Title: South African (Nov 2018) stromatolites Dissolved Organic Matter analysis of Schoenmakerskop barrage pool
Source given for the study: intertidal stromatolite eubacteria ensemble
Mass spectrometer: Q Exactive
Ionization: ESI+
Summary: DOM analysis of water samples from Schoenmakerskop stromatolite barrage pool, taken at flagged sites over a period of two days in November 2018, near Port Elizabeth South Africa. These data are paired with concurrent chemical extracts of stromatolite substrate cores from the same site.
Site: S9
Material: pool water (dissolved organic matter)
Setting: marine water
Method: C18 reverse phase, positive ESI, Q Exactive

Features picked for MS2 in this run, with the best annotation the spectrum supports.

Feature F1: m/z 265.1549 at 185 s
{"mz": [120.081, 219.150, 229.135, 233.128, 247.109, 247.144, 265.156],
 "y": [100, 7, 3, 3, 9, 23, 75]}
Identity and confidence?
C14H21N2O3+; most likely C14H20N2O3 as [M+H]+. No structure assigned. Likely class: Carboxylic acids and derivatives. (p = 0.98).
Fragment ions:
- 120.081 = C8H10N+
- 219.150 = C13H19N2O+ (CH2O2 lost)
- 247.144 = C14H19N2O2+ (H2O lost)
- 265.156 = C14H21N2O3+ precursor

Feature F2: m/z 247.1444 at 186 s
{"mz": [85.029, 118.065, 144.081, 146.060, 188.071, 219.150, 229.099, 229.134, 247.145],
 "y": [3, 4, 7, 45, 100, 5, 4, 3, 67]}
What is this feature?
Composition C14H19N2O2+; not identified further. (p = 1.00).
Fragment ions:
- 144.081 = C10H10N+
- 146.060 = C9H8NO+
- 188.071 = C11H10NO2+ (C3H9N lost)
- 219.150 = C13H19N2O+ (CO lost)
- 247.145 = C14H19N2O2+ precursor

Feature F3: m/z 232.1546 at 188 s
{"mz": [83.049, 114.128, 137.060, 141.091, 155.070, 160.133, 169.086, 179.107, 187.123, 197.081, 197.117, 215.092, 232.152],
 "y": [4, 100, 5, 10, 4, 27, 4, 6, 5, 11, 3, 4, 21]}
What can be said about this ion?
Composition C11H22NO4+; not identified further. Likely class: Carboxylic acids and derivatives. (p = 0.99).
Fragment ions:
- 114.128 = C7H16N+
- 137.060 = C8H9O2+ (C3H13NO2 lost)
- 141.091 = C8H13O2+ (C3H9NO2 lost)
- 155.070 = C8H11O3+ (C3H11NO lost)
- 160.133 = C8H18NO2+ (C3H4O2 lost)
- 179.107 = C11H15O2+ (2 H2O + NH3 lost)
- 232.152 = C11H22NO4+ precursor

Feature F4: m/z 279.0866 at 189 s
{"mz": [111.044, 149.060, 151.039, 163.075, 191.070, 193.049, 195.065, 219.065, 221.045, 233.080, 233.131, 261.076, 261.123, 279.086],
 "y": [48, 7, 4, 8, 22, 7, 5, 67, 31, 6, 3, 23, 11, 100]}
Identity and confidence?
Composition C14H15O6+; not identified further. (p = 1.00).
Fragment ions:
- 111.044 = C6H7O2+
- 149.060 = C9H9O2+
- 151.039 = C8H7O3+
- 163.075 = C10H11O2+
- 191.070 = C11H11O3+ (C3H4O3 lost)
- 193.049 = C10H9O4+ (C4H6O2 lost)
- 195.065 = C10H11O4+ (C4H4O2 lost)
- 219.065 = C12H11O4+ (C2H4O2 lost)
- 221.045 = C11H9O5+ (C3H6O lost)
- 261.076 = C14H13O5+ (H2O lost)
- 279.086 = C14H15O6+ precursor

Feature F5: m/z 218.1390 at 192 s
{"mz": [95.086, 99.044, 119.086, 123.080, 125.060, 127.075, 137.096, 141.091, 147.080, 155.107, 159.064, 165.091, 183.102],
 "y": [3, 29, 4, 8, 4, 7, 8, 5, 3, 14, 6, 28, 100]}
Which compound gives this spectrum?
C10H20NO4+; most likely C10H16O4 as [M+NH4]+. No structure assigned. (p = 0.98).
Ranked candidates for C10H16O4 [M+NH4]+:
- 6,9-dioxo-decanoic acid, CC(=O)CCC(=O)CCCCC(=O)O, p=18%
- not listed, p=82%
Fragment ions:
- 99.044 = C5H7O2+
- 123.080 = C8H11O+ (C2H9NO3 lost)
- 125.060 = C7H9O2+ (C3H11NO2 lost)
- 127.075 = C7H11O2+ (C3H9NO2 lost)
- 137.096 = C9H13O+ (CH7NO3 lost)
- 141.091 = C8H13O2+ (C2H7NO2 lost)
- 155.107 = C9H15O2+ (CH5NO2 lost)
- 165.091 = C10H13O2+ (2 H2O + NH3 lost)
- 183.102 = C10H15O3+ (H2O + NH3 lost)

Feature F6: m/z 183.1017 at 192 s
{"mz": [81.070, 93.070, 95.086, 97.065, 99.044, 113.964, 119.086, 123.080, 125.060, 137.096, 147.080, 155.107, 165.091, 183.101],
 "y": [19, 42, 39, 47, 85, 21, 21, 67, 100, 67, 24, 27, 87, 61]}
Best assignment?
Composition C10H15O3+; not identified further. (p = 1.00).
Fragment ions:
- 81.070 = C6H9+
- 93.070 = C7H9+ (C3H6O3 lost)
- 95.086 = C7H11+ (C3H4O3 lost)
- 97.065 = C6H9O+ (C4H6O2 lost)
- 99.044 = C5H7O2+ (C5H8O lost)
- 119.086 = C9H11+ (CH2O2 + H2O lost)
- 123.080 = C8H11O+ (C2H4O2 lost)
- 125.060 = C7H9O2+ (C3H6O lost)
- 137.096 = C9H13O+ (CH2O2 lost)
- 147.080 = C10H11O+ (2 H2O lost)
- 155.107 = C9H15O2+ (CO lost)
- 165.091 = C10H13O2+ (H2O lost)
- 183.101 = C10H15O3+ precursor

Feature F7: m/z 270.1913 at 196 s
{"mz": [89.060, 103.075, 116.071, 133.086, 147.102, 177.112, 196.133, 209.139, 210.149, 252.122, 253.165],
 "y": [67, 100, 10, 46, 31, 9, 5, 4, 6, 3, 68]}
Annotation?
2,5,8,11,14-Pentaoxahexadecan-16-ol, COCCOCCOCCOCCOCCO; C11H24O6, [M+NH4]+. No standard was run. Likely class: Organooxygen compounds. (p = 0.94).
Ranked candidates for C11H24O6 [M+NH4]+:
- 2,5,8,11,14-Pentaoxahexadecan-16-ol, COCCOCCOCCOCCOCCO, p=94%
- not listed, p=6%
Fragment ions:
- 89.060 = C4H9O2+
- 103.075 = C5H11O2+
- 133.086 = C6H13O3+
- 147.102 = C7H15O3+
- 177.112 = C8H17O4+ (C3H11NO2 lost)
- 253.165 = C11H25O6+ (NH3 lost)

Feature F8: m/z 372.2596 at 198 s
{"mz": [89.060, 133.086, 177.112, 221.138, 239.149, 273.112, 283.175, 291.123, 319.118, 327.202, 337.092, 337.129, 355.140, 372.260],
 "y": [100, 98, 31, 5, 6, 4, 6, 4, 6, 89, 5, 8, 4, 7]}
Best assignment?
C16H38NO8+; most likely C16H34O8 as [M+NH4]+. No structure assigned. (p = 0.96).
Ranked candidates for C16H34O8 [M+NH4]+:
- CCOCCOCCOCCOCCOCCOCCOCCO, p=20%
- not listed, p=80%
Fragment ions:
- 89.060 = C4H9O2+
- 133.086 = C6H13O3+
- 177.112 = C8H17O4+
- 239.149 = C10H23O6+
- 283.175 = C12H27O7+ (C4H11NO lost)
- 327.202 = C14H31O8+ (C2H7N lost)
- 372.260 = C16H38NO8+ precursor

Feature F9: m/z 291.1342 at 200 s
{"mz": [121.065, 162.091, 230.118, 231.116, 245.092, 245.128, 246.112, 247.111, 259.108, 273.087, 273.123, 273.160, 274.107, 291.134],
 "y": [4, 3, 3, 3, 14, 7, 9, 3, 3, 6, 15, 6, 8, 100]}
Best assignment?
Composition C15H19N2O4+; not identified further. (p = 0.99).
Fragment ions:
- 121.065 = C8H9O+
- 162.091 = C10H12NO+
- 230.118 = C14H16NO2+ (CH3NO2 lost)
- 245.092 = C13H13N2O3+ (C2H6O lost)
- 245.128 = C14H17N2O2+ (CH2O2 lost)
- 246.112 = C14H16NO3+ (CH3NO lost)
- 259.108 = C14H15N2O3+ (CH4O lost)
- 273.123 = C15H17N2O3+ (H2O lost)
- 274.107 = C15H16NO4+ (NH3 lost)
- 291.134 = C15H19N2O4+ precursor

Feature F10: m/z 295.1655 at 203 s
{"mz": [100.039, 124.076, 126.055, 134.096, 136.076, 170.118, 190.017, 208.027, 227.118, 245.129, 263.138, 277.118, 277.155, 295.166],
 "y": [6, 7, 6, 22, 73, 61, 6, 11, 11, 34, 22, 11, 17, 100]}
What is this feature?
Composition C15H23N2O4+; not identified further. (p = 0.98).
Fragment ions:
- 100.039 = C4H6NO2+
- 124.076 = C7H10NO+
- 126.055 = C6H8NO2+
- 134.096 = C9H12N+
- 136.076 = C8H10NO+
- 170.118 = C9H16NO2+
- 227.118 = C14H15N2O+ (CH8O3 lost)
- 245.129 = C14H17N2O2+ (CH6O2 lost)
- 263.138 = C14H19N2O3+ (CH4O lost)
- 277.155 = C15H21N2O3+ (H2O lost)
- 295.166 = C15H23N2O4+ precursor

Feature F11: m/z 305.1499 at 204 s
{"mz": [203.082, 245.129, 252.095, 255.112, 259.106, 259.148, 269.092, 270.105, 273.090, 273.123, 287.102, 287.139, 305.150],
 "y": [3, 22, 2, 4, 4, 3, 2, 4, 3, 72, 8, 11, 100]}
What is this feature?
Composition C16H21N2O4+; not identified further. (p = 0.99).
Fragment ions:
- 203.082 = C11H11N2O2+
- 245.129 = C14H17N2O2+ (C2H4O2 lost)
- 255.112 = C15H15N2O2+ (CH6O2 lost)
- 273.123 = C15H17N2O3+ (CH4O lost)
- 287.139 = C16H19N2O3+ (H2O lost)
- 305.150 = C16H21N2O4+ precursor

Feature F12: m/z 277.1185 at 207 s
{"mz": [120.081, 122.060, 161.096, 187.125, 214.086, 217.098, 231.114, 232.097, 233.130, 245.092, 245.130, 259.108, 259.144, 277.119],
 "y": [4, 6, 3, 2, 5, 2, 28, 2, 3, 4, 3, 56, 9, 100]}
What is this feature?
Composition C14H17N2O4+; not identified further. (p = 1.00).
Fragment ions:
- 120.081 = C8H10N+
- 122.060 = C7H8NO+
- 161.096 = C11H13O+
- 214.086 = C13H12NO2+ (CH5NO2 lost)
- 217.098 = C12H13N2O2+ (C2H4O2 lost)
- 231.114 = C13H15N2O2+ (CH2O2 lost)
- 245.092 = C13H13N2O3+ (CH4O lost)
- 259.108 = C14H15N2O3+ (H2O lost)
- 277.119 = C14H17N2O4+ precursor

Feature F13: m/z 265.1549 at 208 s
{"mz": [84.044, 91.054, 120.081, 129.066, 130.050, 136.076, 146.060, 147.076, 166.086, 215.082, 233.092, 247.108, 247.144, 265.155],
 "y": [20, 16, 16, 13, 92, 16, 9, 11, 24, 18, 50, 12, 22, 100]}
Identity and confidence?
Composition C14H21N2O3+; not identified further. (p = 0.99).
Fragment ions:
- 84.044 = C4H6NO+
- 91.054 = C7H7+
- 120.081 = C8H10N+
- 129.066 = C5H9N2O2+
- 130.050 = C5H8NO3+
- 136.076 = C8H10NO+
- 146.060 = C9H8NO+
- 147.076 = C5H11N2O3+
- 166.086 = C9H12NO2+ (C5H9NO lost)
- 247.144 = C14H19N2O2+ (H2O lost)
- 265.155 = C14H21N2O3+ precursor

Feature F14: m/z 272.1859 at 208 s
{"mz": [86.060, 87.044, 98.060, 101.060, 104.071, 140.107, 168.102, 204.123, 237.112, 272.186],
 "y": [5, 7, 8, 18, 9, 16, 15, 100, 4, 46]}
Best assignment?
Tentative composition C14H26NO4+. (p = 0.80).
Fragment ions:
- 86.060 = C4H8NO+
- 87.044 = C4H7O2+
- 98.060 = C5H8NO+
- 101.060 = C5H9O2+
- 104.071 = C4H10NO2+
- 140.107 = C8H14NO+
- 168.102 = C9H14NO2+
- 204.123 = C9H18NO4+ (C5H8 lost)
- 272.186 = C14H26NO4+ precursor

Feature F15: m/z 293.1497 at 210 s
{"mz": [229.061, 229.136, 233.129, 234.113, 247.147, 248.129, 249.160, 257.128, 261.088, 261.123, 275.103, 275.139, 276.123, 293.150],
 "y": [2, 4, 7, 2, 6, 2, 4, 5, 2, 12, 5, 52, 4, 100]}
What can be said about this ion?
Composition C15H21N2O4+; not identified further. (p = 1.00).
Fragment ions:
- 233.129 = C13H17N2O2+ (C2H4O2 lost)
- 249.160 = C14H21N2O2+ (CO2 lost)
- 257.128 = C15H17N2O2+ (2 H2O lost)
- 261.123 = C14H17N2O3+ (CH4O lost)
- 275.139 = C15H19N2O3+ (H2O lost)
- 276.123 = C15H18NO4+ (NH3 lost)
- 293.150 = C15H21N2O4+ precursor

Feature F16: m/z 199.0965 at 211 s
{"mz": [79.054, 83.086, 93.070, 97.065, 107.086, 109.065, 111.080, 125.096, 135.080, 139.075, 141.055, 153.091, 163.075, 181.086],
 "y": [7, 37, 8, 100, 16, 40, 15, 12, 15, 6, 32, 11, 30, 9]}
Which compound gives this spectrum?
Composition C10H15O4+; not identified further. (p = 1.00).
Fragment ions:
- 79.054 = C6H7+
- 83.086 = C6H11+
- 93.070 = C7H9+
- 97.065 = C6H9O+
- 107.086 = C8H11+ (C2H4O4 lost)
- 109.065 = C7H9O+ (C3H6O3 lost)
- 111.080 = C7H11O+ (C3H4O3 lost)
- 125.096 = C8H13O+ (C2H2O3 lost)
- 135.080 = C9H11O+ (CH2O2 + H2O lost)
- 139.075 = C8H11O2+ (C2H4O2 lost)
- 141.055 = C7H9O3+ (C3H6O lost)
- 153.091 = C9H13O2+ (CH2O2 lost)
- 163.075 = C10H11O2+ (2 H2O lost)
- 181.086 = C10H13O3+ (H2O lost)

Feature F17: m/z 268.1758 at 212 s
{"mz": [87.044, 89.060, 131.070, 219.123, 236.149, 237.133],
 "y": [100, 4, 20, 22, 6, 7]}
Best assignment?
Composition C11H26NO6+; not identified further. (p = 1.00).
Fragment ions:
- 87.044 = C4H7O2+
- 89.060 = C4H9O2+
- 131.070 = C6H11O3+
- 219.123 = C10H19O5+ (CH7NO lost)
- 236.149 = C10H22NO5+ (CH4O lost)
- 237.133 = C10H21O6+ (CH5N lost)

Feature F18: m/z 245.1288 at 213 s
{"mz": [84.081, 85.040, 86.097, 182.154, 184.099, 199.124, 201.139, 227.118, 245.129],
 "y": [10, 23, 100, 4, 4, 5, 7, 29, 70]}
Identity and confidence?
Composition C14H17N2O2+; not identified further. (p = 1.00).
Fragment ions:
- 84.081 = C5H10N+
- 85.040 = C3H5N2O+
- 86.097 = C5H12N+
- 201.139 = C13H17N2+ (CO2 lost)
- 227.118 = C14H15N2O+ (H2O lost)
- 245.129 = C14H17N2O2+ precursor

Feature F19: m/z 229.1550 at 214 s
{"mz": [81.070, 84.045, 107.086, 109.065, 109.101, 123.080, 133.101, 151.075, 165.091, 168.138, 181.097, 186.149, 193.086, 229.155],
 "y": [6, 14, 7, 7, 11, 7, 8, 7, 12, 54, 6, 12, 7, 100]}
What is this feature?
Composition C11H21N2O3+; not identified further. Another ion of the same compound would help confirm this. (p = 0.97).
Fragment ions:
- 81.070 = C6H9+
- 84.045 = C4H6NO+
- 107.086 = C8H11+
- 109.065 = C7H9O+
- 109.101 = C8H13+
- 123.080 = C8H11O+
- 133.101 = C10H13+ (CH8N2O3 lost)
- 151.075 = C9H11O2+ (C2H10N2O lost)
- 165.091 = C10H13O2+ (CH8N2O lost)
- 168.138 = C10H18NO+ (CH3NO2 lost)
- 181.097 = C9H13N2O2+ (C2H8O lost)
- 186.149 = C10H20NO2+ (HNCO lost)
- 229.155 = C11H21N2O3+ precursor

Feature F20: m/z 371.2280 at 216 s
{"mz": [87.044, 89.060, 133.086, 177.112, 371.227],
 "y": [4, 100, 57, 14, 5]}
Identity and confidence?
Composition C16H35O9+; not identified further. (p = 0.99).
Fragment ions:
- 87.044 = C4H7O2+
- 89.060 = C4H9O2+
- 133.086 = C6H13O3+
- 177.112 = C8H17O4+
- 371.227 = C16H35O9+ precursor

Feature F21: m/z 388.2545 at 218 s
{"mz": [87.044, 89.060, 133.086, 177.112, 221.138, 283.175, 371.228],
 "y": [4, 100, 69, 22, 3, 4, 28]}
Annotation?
Octaethylene glycol, OCCOCCOCCOCCOCCOCCOCCOCCO; C16H34O9, [M+NH4]+. No standard was run. (p = 0.91).
Ranked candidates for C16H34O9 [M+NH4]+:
- Octaethylene glycol, OCCOCCOCCOCCOCCOCCOCCOCCO, p=91%
- not listed, p=9%
Fragment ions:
- 89.060 = C4H9O2+
- 133.086 = C6H13O3+
- 177.112 = C8H17O4+
- 371.228 = C16H35O9+ (NH3 lost)

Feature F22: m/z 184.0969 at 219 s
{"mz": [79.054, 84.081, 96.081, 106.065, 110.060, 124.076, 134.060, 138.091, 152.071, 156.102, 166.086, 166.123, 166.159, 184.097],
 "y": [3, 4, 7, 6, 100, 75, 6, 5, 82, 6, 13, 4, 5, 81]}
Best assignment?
C9H14NO3+; most likely C9H13NO3 as [M+H]+. No structure assigned. (p = 0.82).
Fragment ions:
- 84.081 = C5H10N+
- 96.081 = C6H10N+ (C3H4O3 lost)
- 106.065 = C7H8N+ (C2H6O3 lost)
- 110.060 = C6H8NO+ (C3H6O2 lost)
- 124.076 = C7H10NO+ (C2H4O2 lost)
- 134.060 = C8H8NO+ (CH6O2 lost)
- 138.091 = C8H12NO+ (CH2O2 lost)
- 152.071 = C8H10NO2+ (CH4O lost)
- 156.102 = C8H14NO2+ (CO lost)
- 166.086 = C9H12NO2+ (H2O lost)
- 184.097 = C9H14NO3+ precursor

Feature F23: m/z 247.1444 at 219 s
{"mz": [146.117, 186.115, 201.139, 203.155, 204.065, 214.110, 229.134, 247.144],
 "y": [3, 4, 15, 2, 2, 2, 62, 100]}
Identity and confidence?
Composition C14H19N2O2+; not identified further. (p = 1.00).
Fragment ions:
- 201.139 = C13H17N2+ (CH2O2 lost)
- 229.134 = C14H17N2O+ (H2O lost)
- 247.144 = C14H19N2O2+ precursor

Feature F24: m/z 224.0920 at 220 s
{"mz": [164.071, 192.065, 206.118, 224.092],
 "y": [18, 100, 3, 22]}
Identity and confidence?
Composition C11H14NO4+; not identified further. (p = 0.99).
Fragment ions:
- 164.071 = C9H10NO2+ (C2H4O2 lost)
- 192.065 = C10H10NO3+ (CH4O lost)
- 224.092 = C11H14NO4+ precursor

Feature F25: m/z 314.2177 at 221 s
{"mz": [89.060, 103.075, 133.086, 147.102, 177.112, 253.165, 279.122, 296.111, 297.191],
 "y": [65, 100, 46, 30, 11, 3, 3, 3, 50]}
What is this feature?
C13H32NO7+; most likely C13H28O7 as [M+NH4]+. No structure assigned. (p = 0.99).
Ranked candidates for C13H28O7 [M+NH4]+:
- hexaethylene glycol monomethyl ether, COCCOCCOCCOCCOCCOCCO, p=46%
- not listed, p=54%
Fragment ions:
- 89.060 = C4H9O2+
- 103.075 = C5H11O2+
- 133.086 = C6H13O3+
- 147.102 = C7H15O3+
- 297.191 = C13H29O7+ (NH3 lost)

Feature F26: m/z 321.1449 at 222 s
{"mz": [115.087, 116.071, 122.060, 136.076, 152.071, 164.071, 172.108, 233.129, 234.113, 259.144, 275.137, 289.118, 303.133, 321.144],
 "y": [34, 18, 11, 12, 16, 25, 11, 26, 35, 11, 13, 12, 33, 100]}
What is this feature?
Composition C16H21N2O5+; not identified further. (p = 0.98).
Fragment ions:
- 115.087 = C5H11N2O+
- 116.071 = C5H10NO2+
- 122.060 = C7H8NO+
- 136.076 = C8H10NO+
- 152.071 = C8H10NO2+
- 164.071 = C9H10NO2+
- 233.129 = C13H17N2O2+ (C3H4O3 lost)
- 234.113 = C13H16NO3+ (C3H5NO2 lost)
- 259.144 = C15H19N2O2+ (CH2O3 lost)
- 289.118 = C15H17N2O4+ (CH4O lost)
- 303.133 = C16H19N2O4+ (H2O lost)
- 321.144 = C16H21N2O5+ precursor

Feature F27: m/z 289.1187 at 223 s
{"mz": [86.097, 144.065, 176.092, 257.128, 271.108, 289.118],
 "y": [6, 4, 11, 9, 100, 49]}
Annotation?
Composition C15H17N2O4+; not identified further. (p = 1.00).
Fragment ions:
- 86.097 = C5H12N+
- 144.065 = C6H10NO3+
- 271.108 = C15H15N2O3+ (H2O lost)
- 289.118 = C15H17N2O4+ precursor

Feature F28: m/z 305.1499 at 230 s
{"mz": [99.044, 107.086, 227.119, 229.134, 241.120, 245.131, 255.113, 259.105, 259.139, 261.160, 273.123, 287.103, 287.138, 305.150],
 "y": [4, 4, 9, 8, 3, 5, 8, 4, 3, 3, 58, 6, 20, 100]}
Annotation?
C16H21N2O4+; most likely C16H20N2O4 as [M+H]+. No structure assigned. (p = 0.88).
Fragment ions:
- 99.044 = C5H7O2+
- 107.086 = C8H11+
- 229.134 = C14H17N2O+ (C2H4O3 lost)
- 255.113 = C15H15N2O2+ (CH6O2 lost)
- 261.160 = C15H21N2O2+ (CO2 lost)
- 273.123 = C15H17N2O3+ (CH4O lost)
- 287.138 = C16H19N2O3+ (H2O lost)
- 305.150 = C16H21N2O4+ precursor

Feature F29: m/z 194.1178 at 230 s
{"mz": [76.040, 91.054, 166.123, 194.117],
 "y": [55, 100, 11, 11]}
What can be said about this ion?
C11H16NO2+; most likely C11H15NO2 as [M+H]+. No structure assigned. (p = 0.98).
Ranked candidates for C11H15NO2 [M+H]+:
- 2-(1-phenylpropan-2-ylamino)acetic acid, CC(Cc1ccccc1)NCC(=O)O, p=29%
- not listed, p=71%
Fragment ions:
- 76.040 = C2H6NO2+
- 91.054 = C7H7+
- 166.123 = C10H16NO+ (CO lost)
- 194.117 = C11H16NO2+ precursor

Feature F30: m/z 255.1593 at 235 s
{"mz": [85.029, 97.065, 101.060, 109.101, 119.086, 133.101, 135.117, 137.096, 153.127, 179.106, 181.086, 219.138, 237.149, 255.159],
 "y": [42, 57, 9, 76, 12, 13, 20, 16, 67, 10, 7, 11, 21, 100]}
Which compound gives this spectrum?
Composition C14H23O4+; not identified further. (p = 0.99).
Fragment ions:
- 85.029 = C4H5O2+
- 97.065 = C6H9O+
- 101.060 = C5H9O2+
- 109.101 = C8H13+
- 119.086 = C9H11+
- 133.101 = C10H13+
- 135.117 = C10H15+
- 137.096 = C9H13O+
- 153.127 = C10H17O+
- 179.106 = C11H15O2+ (C3H8O2 lost)
- 181.086 = C10H13O3+ (C4H10O lost)
- 219.138 = C14H19O2+ (2 H2O lost)
- 237.149 = C14H21O3+ (H2O lost)
- 255.159 = C14H23O4+ precursor

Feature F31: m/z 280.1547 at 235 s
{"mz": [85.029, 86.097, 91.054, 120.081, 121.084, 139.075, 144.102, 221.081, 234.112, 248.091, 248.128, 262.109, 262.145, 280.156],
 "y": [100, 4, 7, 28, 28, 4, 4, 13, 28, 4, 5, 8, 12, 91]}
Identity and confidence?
Composition C15H22NO4+; not identified further. (p = 1.00).
Fragment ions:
- 85.029 = C4H5O2+
- 91.054 = C7H7+
- 120.081 = C8H10N+
- 144.102 = C7H14NO2+
- 221.081 = C12H13O4+ (C3H9N lost)
- 234.112 = C13H16NO3+ (C2H6O lost)
- 248.128 = C14H18NO3+ (CH4O lost)
- 280.156 = C15H22NO4+ precursor

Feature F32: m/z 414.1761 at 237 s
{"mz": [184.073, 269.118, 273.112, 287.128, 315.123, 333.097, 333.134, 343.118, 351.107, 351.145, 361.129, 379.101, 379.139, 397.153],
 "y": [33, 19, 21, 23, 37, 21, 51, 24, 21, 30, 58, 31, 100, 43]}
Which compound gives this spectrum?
The ion is best explained as C19H28NO9+.
Fragment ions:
- 184.073 = C9H12O4+•
- 269.118 = C17H17O3+
- 273.112 = C16H17O4+
- 287.128 = C17H19O4+
- 315.123 = C18H19O5+ (CH9NO4 lost)
- 333.097 = C17H17O7+ (C2H11NO2 lost)
- 333.134 = C18H21O6+ (CH7NO3 lost)
- 343.118 = C19H19O6+ (H9NO3 lost)
- 351.107 = C17H19O8+ (C2H9NO lost)
- 351.145 = C18H23O7+ (CH5NO2 lost)
- 361.129 = C19H21O7+ (2 H2O + NH3 lost)
- 379.139 = C19H23O8+ (H2O + NH3 lost)

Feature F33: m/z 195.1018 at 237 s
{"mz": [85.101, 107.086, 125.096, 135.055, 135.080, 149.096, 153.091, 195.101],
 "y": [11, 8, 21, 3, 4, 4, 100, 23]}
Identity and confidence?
Composition C11H15O3+; not identified further. (p = 1.00).
Fragment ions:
- 107.086 = C8H11+ (C3H4O3 lost)
- 125.096 = C8H13O+ (C3H2O2 lost)
- 149.096 = C10H13O+ (CH2O2 lost)
- 153.091 = C9H13O2+ (C2H2O lost)
- 195.101 = C11H15O3+ precursor
